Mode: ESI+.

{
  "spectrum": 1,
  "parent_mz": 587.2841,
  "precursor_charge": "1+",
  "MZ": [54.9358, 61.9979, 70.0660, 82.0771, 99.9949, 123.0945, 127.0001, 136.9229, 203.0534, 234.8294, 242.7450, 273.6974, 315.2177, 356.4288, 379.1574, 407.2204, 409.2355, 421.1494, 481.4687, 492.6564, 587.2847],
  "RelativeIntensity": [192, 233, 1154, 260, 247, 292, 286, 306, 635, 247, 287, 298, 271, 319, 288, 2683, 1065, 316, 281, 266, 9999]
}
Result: No annotation. Eluted at 12.5 min.

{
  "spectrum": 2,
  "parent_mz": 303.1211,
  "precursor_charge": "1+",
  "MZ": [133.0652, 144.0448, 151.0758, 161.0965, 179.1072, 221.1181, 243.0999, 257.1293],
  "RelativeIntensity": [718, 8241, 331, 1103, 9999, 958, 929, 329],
  "ion": ["C9H9O+", "", "", "C11H13O+", "C11H15O2+", "C13H17O3+ loss of C2H3NaO2", "C13H16NaO3+ loss of C2H4O2", ""]
}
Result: C15H20NaO5+; most likely C15H20O5 as [M+Na]+. No structure assigned. Eluted at 12.6 min.
Ranked candidates for C15H20O5 [M+Na]+: CCOc1ccc(C(OC(C)=O)C(C)OC(C)=O)cc1 (in silico), p=11% | (5-acetyloxy-2-methoxy-3,4,6-trimethylphenyl)methyl acetate, COc1c(C)c(C)c(OC(C)=O)c(C)c1COC(C)=O, p=8% | 2-(2-acetyloxy-4-ethyl-5-methoxyphenyl)ethyl acetate, CCc1cc(OC(C)=O)c(CCOC(C)=O)cc1OC, p=4% | (4-acetyl-2,6-diethoxyphenyl)methyl acetate, CCOc1cc(C(C)=O)cc(OCC)c1COC(C)=O, p=3% | other, p=74%

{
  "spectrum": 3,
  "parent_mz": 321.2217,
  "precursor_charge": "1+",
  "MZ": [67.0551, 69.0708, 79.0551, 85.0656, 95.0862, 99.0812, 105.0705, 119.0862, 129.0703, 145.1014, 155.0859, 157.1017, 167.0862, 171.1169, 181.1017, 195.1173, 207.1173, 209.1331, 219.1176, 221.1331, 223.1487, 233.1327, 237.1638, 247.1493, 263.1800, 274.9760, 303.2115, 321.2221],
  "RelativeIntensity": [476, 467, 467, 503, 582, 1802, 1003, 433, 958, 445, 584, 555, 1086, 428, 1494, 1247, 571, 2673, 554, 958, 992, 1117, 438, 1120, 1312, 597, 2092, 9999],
  "ion": ["C5H7+", "C5H9+", "C6H7+", "C5H9O+", "C7H11+", "C6H11O+", "C8H9+", "C9H11+", "C10H9+", "C11H13+", "C12H11+", "C12H13+", "C13H11+", "C13H15+", "C14H13+", "C15H15+", "C16H15+", "C16H17+", "C17H15+", "C17H17+", "C17H19+ loss of C6H10O", "C18H17+ loss of C5H12O", "C18H21+ loss of C5H8O", "C19H19+ loss of C4H10O", "C20H23+ loss of C3H6O", "", "C23H27+ loss of H2O", "C23H29O+ precursor"]
}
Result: Precursor ion composition C23H29O+; no structure assigned. Eluted at 12.1 min.

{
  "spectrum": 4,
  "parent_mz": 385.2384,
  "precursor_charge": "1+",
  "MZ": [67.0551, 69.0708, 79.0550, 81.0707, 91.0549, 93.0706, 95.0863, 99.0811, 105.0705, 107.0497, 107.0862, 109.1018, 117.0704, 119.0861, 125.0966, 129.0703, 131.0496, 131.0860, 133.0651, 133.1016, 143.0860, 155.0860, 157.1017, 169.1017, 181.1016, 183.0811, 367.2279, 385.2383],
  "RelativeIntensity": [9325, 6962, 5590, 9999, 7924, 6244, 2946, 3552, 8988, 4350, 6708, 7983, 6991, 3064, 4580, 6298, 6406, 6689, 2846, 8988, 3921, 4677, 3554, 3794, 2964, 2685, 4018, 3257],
  "ion": ["C5H7+", "C5H9+", "C6H7+", "C6H9+", "C7H7+", "C7H9+", "C7H11+", "C6H11O+", "C8H9+", "C7H7O+", "C8H11+", "C8H13+", "C9H9+", "C9H11+", "C8H13O+", "C10H9+", "C9H7O+", "C10H11+", "C9H9O+", "C10H13+", "C11H11+", "C12H11+", "C12H13+", "C13H13+", "C14H13+", "C13H11O+", "C24H31O3+ loss of H2O", "C24H33O4+ precursor"]
}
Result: Composition C24H33O4+; not identified further. Eluted at 12.4 min.
Ranked candidates for C24H34O5 [M+H-H2O]+: macrolactin F, CC1CCCC=CCCC(=O)CC(O)CC=CC=CC(O)CC=CC=CC(=O)O1, p=9% | CCC1CCCC(O)C(C)C(=O)C=CC=CCC(O)CC=CC=CC=CC(=O)O1, p=5% | other, p=86%

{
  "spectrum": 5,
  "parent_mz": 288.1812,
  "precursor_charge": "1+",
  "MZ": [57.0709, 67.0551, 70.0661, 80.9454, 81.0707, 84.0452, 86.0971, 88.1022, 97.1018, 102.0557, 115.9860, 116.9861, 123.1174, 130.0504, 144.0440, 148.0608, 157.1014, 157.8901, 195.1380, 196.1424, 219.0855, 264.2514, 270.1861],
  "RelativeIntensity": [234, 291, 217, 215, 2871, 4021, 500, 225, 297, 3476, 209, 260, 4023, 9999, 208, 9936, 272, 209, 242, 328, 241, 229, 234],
  "ion": ["", "", "", "", "C6H9+", "C4H6NO+", "C5H12N+", "", "", "C4H8NO2+", "", "", "C9H15+", "C5H8NO3+", "", "C5H10NO4+", "", "", "", "", "", "", ""]
}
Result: C14H26NO5+; most likely C14H25NO5 as [M+H]+. No structure assigned. Likely class: Carboxylic acids and derivatives. Eluted at 12.3 min.
Ranked candidates for C14H25NO5 [M+H]+: CC(C)CCCCCC(=O)NC(CCC(=O)O)C(=O)O (in silico), p=12% | Glu-C9:0, CCCCCCCCC(=O)NC(CCC(=O)O)C(=O)O (in silico), p=3% | other, p=85%

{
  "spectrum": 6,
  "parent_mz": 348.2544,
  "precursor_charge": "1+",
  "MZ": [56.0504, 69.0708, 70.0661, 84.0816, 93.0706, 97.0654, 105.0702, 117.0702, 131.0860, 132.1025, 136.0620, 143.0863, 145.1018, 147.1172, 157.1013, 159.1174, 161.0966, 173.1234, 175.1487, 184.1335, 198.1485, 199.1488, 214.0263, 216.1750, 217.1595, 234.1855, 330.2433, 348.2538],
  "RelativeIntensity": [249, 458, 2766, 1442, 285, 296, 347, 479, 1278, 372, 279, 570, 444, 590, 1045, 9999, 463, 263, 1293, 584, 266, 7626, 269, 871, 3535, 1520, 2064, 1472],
  "ion": ["", "C5H9+", "C4H8N+", "C5H10N+", "", "", "", "C9H9+", "C10H11+", "", "", "C11H11+", "C11H13+", "C11H15+", "C12H13+", "C12H15+", "C11H13O+", "", "C13H19+", "C10H18NO2+", "", "C15H19+", "", "C15H22N+", "C15H21O+", "C15H24NO+", "C21H32NO2+ loss of H2O", "C21H34NO3+ precursor"]
}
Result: Composition C21H34NO3+; not identified further. Eluted at 12.4 min.

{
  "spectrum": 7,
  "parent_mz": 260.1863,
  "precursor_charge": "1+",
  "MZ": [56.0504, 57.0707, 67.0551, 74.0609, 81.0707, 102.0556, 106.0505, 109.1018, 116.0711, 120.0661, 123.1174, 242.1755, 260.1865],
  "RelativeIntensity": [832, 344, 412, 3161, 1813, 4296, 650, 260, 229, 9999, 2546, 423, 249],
  "ion": ["C3H6N+", "", "C5H7+", "C3H8NO+", "C6H9+", "C4H8NO2+", "C3H8NO3+", "", "", "C4H10NO3+", "C9H15+", "C13H24NO3+ loss of H2O", "C13H26NO4+ precursor"]
}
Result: Composition C13H26NO4+; not identified further. Likely class: Carboxylic acids and derivatives. Eluted at 12.4 min.

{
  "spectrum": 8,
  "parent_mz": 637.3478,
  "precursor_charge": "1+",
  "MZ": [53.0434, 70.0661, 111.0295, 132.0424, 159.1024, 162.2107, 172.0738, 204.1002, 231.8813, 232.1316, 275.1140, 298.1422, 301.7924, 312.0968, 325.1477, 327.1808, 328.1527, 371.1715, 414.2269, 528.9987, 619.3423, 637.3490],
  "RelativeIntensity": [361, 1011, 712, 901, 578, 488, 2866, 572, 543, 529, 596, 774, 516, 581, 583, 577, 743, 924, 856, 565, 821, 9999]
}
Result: No confident match or formula. Eluted at 12.7 min.

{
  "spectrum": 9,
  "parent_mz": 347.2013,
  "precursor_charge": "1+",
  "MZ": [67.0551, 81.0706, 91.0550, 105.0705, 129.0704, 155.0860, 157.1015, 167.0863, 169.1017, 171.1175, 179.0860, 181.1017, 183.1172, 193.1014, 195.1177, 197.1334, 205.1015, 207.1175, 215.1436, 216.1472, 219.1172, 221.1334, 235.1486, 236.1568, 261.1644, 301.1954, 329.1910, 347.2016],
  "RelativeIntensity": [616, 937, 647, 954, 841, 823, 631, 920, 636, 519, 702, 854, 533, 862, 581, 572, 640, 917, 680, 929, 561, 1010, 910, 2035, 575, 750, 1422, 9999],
  "ion": ["C5H7+", "C6H9+", "C7H7+", "C8H9+", "C10H9+", "C12H11+", "C12H13+", "C13H11+", "C13H13+", "C13H15+", "C14H11+", "C14H13+", "C14H15+", "C15H13+", "C15H15+", "C15H17+", "C16H13+", "C16H15+", "C15H19O+", "", "C17H15+", "C17H17+", "C18H19+", "C18H20+•", "C20H21+ loss of C4H6O2", "C23H25+ loss of CH2O2", "C24H25O+ loss of H2O", "C24H27O2+ precursor"]
}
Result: Composition C24H27O2+; not identified further. Eluted at 12.7 min.

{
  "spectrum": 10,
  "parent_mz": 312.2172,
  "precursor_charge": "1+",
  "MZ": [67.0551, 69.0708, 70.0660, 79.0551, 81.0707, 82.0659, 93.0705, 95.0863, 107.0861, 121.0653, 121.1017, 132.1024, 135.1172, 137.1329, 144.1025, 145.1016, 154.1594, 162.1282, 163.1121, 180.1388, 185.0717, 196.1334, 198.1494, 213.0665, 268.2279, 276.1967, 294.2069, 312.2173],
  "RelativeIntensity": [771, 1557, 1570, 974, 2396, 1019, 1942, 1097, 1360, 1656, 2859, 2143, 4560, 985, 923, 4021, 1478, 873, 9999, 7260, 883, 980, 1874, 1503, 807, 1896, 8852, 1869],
  "ion": ["C5H7+", "C5H9+", "C4H8N+", "C6H7+", "C6H9+", "C5H8N+", "C7H9+", "C7H11+", "C8H11+", "C8H9O+", "C9H13+", "C6H14NO2+", "C10H15+", "C10H17+", "C7H14NO2+", "C11H13+", "C10H20N+", "C11H16N+", "C11H15O+", "C11H18NO+", "", "C11H18NO2+", "C11H20NO2+", "", "C16H30NO2+ loss of CO2", "C17H26NO2+ loss of 2 H2O", "C17H28NO3+ loss of H2O", "C17H30NO4+ precursor"]
}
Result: Composition C17H30NO4+; not identified further. Eluted at 12.7 min.

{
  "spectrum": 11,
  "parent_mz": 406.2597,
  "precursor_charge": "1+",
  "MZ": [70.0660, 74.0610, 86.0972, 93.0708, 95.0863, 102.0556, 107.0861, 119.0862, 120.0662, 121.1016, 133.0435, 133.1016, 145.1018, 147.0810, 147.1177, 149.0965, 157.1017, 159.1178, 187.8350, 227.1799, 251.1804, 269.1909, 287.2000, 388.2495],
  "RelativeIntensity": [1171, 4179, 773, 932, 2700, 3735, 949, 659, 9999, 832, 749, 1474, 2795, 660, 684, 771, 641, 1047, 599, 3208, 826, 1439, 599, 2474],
  "ion": ["C4H8N+", "C3H8NO+", "C5H12N+", "C7H9+", "C7H11+", "C4H8NO2+", "C8H11+", "C9H11+", "C4H10NO3+", "C9H13+", "", "C10H13+", "C11H13+", "C10H11O+", "C11H15+", "C10H13O+", "C12H13+", "C12H15+", "", "C17H23+", "", "C19H25O+", "", "C23H34NO4+ loss of H2O"]
}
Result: Composition C23H36NO5+; not identified further. Eluted at 12.6 min.

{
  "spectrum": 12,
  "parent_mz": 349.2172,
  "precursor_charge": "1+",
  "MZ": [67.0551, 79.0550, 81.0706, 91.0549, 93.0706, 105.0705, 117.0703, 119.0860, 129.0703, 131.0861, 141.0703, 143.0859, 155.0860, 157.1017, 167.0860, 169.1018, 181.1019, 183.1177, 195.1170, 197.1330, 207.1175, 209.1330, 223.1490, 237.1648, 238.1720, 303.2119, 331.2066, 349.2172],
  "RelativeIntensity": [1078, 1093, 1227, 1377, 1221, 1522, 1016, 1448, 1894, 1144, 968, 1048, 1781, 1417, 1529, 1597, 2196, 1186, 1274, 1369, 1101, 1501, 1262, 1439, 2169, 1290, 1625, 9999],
  "ion": ["C5H7+", "C6H7+", "C6H9+", "C7H7+", "C7H9+", "C8H9+", "C9H9+", "C9H11+", "C10H9+", "C10H11+", "C11H9+", "C11H11+", "C12H11+", "C12H13+", "C13H11+", "C13H13+", "C14H13+", "C14H15+", "C15H15+", "C15H17+", "C16H15+", "C16H17+", "C17H19+", "C18H21+", "C18H22+•", "C23H27+ loss of CH2O2", "C24H27O+ loss of H2O", "C24H29O2+ precursor"]
}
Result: Composition C24H29O2+; not identified further. Eluted at 12.6 min.

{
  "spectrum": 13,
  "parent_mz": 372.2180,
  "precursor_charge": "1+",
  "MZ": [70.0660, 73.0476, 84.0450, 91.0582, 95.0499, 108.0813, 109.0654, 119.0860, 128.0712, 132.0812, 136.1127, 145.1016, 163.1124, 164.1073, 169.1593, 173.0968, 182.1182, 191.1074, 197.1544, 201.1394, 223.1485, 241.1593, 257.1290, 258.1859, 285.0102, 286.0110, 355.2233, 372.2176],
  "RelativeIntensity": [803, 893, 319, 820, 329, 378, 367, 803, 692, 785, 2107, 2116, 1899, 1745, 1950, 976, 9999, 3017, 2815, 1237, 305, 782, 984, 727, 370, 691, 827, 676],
  "ion": ["C4H8N+", "", "", "", "", "", "", "C9H11+", "C6H10NO2+", "C9H10N+", "C9H14N+", "C11H13+", "C11H15O+", "C10H14NO+", "C11H21O+", "C12H13O+", "C10H16NO2+", "C12H15O2+", "C12H21O2+", "", "", "C17H21O+", "", "C17H24NO+", "", "", "", "C22H30NO4+ precursor"]
}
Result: Composition C22H30NO4+; not identified further. Eluted at 12.3 min.

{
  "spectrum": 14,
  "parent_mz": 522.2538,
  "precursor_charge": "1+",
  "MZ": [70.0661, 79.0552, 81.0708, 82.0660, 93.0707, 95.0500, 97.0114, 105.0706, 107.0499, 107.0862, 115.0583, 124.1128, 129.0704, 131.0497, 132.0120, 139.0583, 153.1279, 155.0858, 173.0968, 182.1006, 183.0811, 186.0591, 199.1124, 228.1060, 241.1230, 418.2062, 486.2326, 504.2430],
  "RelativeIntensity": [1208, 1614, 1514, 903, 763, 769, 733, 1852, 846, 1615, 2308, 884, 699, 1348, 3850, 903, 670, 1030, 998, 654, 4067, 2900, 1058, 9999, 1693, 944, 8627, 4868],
  "ion": ["C4H8N+", "C6H7+", "C6H9+", "C5H8N+", "C7H9+", "C6H7O+", "C5H5S+", "C8H9+", "C7H7O+", "C8H11+", "C6H11S+", "C8H14N+", "C10H9+", "C9H7O+", "C4H6NO2S+", "C8H11S+", "C10H17O+", "C12H11+", "C12H13O+", "C10H16NS+", "C13H11O+", "C8H12NO2S+", "C14H15O+", "C11H18NO2S+", "C16H17O2+", "C23H32NO4S+", "C27H36NO5S+ loss of 2 H2O", "C27H38NO6S+ loss of H2O"]
}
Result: Composition C27H40NO7S+; not identified further. Eluted at 12.1 min.

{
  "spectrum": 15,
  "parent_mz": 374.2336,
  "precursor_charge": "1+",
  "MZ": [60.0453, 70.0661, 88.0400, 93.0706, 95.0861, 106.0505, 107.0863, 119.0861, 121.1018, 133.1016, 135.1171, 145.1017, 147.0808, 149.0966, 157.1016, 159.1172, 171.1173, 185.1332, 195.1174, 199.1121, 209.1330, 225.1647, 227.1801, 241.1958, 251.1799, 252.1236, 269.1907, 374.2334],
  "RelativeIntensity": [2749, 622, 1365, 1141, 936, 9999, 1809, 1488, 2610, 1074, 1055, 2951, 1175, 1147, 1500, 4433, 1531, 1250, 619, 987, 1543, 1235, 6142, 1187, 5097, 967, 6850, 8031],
  "ion": ["C2H6NO+", "C4H8N+", "C3H6NO2+", "C7H9+", "C7H11+", "C3H8NO3+", "C8H11+", "C9H11+", "C9H13+", "C10H13+", "C10H15+", "C11H13+", "C10H11O+", "C10H13O+", "C12H13+", "C12H15+", "C13H15+", "C14H17+", "C15H15+", "C14H15O+", "C16H17+", "C17H21+", "C17H23+", "C18H25+", "C19H23+", "C13H18NO4+", "C19H25O+", "C22H32NO4+ precursor"]
}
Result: Composition C22H32NO4+; not identified further. Eluted at 12.3 min.

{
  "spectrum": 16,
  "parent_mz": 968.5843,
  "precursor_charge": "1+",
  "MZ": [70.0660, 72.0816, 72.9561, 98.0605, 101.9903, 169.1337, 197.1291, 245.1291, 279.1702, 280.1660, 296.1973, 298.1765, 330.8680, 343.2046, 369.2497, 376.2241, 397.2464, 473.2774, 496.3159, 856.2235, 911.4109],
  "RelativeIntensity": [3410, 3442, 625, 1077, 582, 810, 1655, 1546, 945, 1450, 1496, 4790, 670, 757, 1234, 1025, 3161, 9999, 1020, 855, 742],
  "ion": ["C4H8N+", "C4H10N+", "", "C5H8NO+", "", "C9H17N2O+", "C10H17N2O2+", "C14H17N2O2+", "", "C14H22N3O3+", "C15H26N3O3+", "C14H24N3O4+", "", "", "C17H37O8+", "C20H30N3O4+", "", "", "", "", ""]
}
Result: C49H78N9O11+; most likely C49H77N9O11 as [M+H]+. No structure assigned. Likely class: Polypeptides. Eluted at 12.6 min.
Ranked candidates for C49H77N9O11 [M+H]+: CC(C)CC(NC(=O)C(Cc1ccccc1)NC(=O)C1CCCN1C(=O)C1CCCN1C(=O)C(NC(=O)C(NC(=O)C(NC(=O)C1CCCN1C(=O)C(N)C(C)O)C(C)C)C(C)C)C(C)C)C(=O)O, p=28% | other, p=72%

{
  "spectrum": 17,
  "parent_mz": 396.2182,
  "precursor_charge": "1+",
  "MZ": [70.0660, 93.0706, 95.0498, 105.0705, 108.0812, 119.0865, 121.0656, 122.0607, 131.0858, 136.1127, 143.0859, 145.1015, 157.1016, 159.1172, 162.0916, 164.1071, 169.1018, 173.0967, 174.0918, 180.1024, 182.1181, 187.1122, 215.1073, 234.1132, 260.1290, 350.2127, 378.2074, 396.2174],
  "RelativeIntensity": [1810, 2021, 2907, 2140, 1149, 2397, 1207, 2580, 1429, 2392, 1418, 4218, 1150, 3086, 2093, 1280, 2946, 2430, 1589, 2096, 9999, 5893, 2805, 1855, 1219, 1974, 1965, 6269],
  "ion": ["C4H8N+", "C7H9+", "C6H7O+", "C8H9+", "C7H10N+", "C9H11+", "C8H9O+", "C7H8NO+", "C10H11+", "C9H14N+", "C11H11+", "C11H13+", "C12H13+", "C12H15+", "C10H12NO+", "C10H14NO+", "C13H13+", "C12H13O+", "C11H12NO+", "C10H14NO2+", "C10H16NO2+", "C13H15O+", "C14H15O2+", "C13H16NO3+", "C15H18NO3+", "C23H28NO2+ loss of CH2O2", "C24H28NO3+ loss of H2O", "C24H30NO4+ precursor"]
}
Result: Composition C24H30NO4+; not identified further. Eluted at 12.7 min.

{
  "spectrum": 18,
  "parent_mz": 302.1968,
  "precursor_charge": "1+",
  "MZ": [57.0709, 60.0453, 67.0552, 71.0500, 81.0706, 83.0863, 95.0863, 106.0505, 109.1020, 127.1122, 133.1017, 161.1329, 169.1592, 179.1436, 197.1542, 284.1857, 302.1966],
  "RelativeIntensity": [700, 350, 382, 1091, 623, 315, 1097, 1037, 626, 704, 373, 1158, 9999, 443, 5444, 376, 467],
  "ion": ["C4H9+", "", "", "C4H7O+", "C6H9+", "", "C7H11+", "C3H8NO3+", "C8H13+", "C8H15O+", "", "C12H17+", "C11H21O+", "C12H19O+", "C12H21O2+", "", "C15H28NO5+ precursor"]
}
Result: C15H28NO5+; most likely C15H27NO5 as [M+H]+. No structure assigned. Likely class: Carboxylic acids and derivatives. Eluted at 12.4 min.
Ranked candidates for C15H27NO5 [M+H]+: CCCCCCCC(=O)CCCC(=O)NC(CO)C(=O)O (in silico), p=22% | other, p=78%

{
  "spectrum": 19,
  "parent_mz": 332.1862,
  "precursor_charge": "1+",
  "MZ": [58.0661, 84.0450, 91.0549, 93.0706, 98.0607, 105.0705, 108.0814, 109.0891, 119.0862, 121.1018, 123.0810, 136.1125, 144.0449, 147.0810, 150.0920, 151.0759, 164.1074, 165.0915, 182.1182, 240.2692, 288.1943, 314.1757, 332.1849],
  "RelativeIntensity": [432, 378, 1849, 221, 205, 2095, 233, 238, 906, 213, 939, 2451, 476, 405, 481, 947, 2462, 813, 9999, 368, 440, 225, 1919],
  "ion": ["C3H8N+", "", "C7H7+", "", "", "C8H9+", "", "", "C9H11+", "", "C8H11O+", "C9H14N+", "C9H6NO+", "C10H11O+", "C9H12NO+", "C9H11O2+", "C10H14NO+", "C10H13O2+", "C10H16NO2+", "", "", "", "C19H26NO4+ precursor"]
}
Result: Composition C19H26NO4+; not identified further. Eluted at 12.6 min.

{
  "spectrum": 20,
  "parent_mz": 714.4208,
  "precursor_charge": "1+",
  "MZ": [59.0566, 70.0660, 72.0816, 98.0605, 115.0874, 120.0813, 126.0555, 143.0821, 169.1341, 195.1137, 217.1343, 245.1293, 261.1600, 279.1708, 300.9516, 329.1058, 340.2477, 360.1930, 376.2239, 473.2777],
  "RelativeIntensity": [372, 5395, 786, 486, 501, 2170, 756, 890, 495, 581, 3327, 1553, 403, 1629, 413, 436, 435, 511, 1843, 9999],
  "ion": ["", "C4H8N+", "C4H10N+", "C5H8NO+", "C5H11N2O+", "C8H10N+", "C6H8NO2+", "C6H11N2O2+", "C9H17N2O+", "C10H15N2O2+", "C13H17N2O+", "C14H17N2O2+", "C15H21N2O2+", "C15H23N2O3+", "", "", "C15H30N7O2+", "C19H26N3O4+", "C20H30N3O4+", "C25H37N4O5+"]
}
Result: C36H56N7O8+; most likely C36H55N7O8 as [M+H]+. No structure assigned. Likely class: Polypeptides. Eluted at 12.5 min.

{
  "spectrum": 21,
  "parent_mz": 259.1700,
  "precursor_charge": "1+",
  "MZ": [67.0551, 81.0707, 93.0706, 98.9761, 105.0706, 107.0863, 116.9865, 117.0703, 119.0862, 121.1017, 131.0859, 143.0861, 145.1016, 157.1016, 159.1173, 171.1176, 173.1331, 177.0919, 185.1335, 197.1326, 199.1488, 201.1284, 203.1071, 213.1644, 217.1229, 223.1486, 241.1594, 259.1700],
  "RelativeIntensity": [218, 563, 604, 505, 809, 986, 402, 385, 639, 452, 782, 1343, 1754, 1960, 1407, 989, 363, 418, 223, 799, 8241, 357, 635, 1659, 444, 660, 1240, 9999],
  "ion": ["", "C6H9+", "C7H9+", "", "C8H9+", "C8H11+", "", "C9H9+", "C9H11+", "C9H13+", "C10H11+", "C11H11+", "C11H13+", "C12H13+", "C12H15+", "C13H15+ loss of C4H8O2", "C13H17+ loss of C4H6O2", "C11H13O2+ loss of C6H10", "", "C15H17+ loss of C2H6O2", "C15H19+ loss of C2H4O2", "C14H17O+ loss of C3H6O", "C13H15O2+ loss of C4H8", "C16H21+ loss of CH2O2", "C14H17O2+ loss of C3H6", "C17H19+ loss of 2 H2O", "C17H21O+ loss of H2O", "C17H23O2+ precursor"]
}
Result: Composition C17H23O2+; not identified further. Eluted at 12.6 min.

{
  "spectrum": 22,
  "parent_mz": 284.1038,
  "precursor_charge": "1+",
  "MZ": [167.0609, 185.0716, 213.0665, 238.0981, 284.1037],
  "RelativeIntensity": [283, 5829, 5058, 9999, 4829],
  "ion": ["", "C11H9N2O+ loss of C4H5NO2", "C12H9N2O2+ loss of C3H5NO", "C14H12N3O+ loss of CH2O2", "C15H14N3O3+ precursor"]
}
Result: C15H14N3O3+; most likely C15H13N3O3 as [M+H]+. No structure assigned. Eluted at 12.5 min.
Ranked candidates for C15H13N3O3 [M+H]+: 2-(9H-pyrido[3,4-b]indole-3-carbonylamino)propanoic acid, CC(NC(=O)c1cc2c(cn1)[nH]c1ccccc12)C(=O)O, p=29% | CC(NC(=O)c1nccc2c1[nH]c1ccccc12)C(=O)O (in silico), p=15% | other, p=56%

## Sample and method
Sample origin: Bacillus amyloliquefaciens
MS platform: Q Exactive
Preparation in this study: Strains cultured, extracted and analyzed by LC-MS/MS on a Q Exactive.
Strain: GZYCT-4
Title: Tiny Earth JGI strains Batch 1
Keywords: Tiny Earth, JGI, Antibiotic Discovery
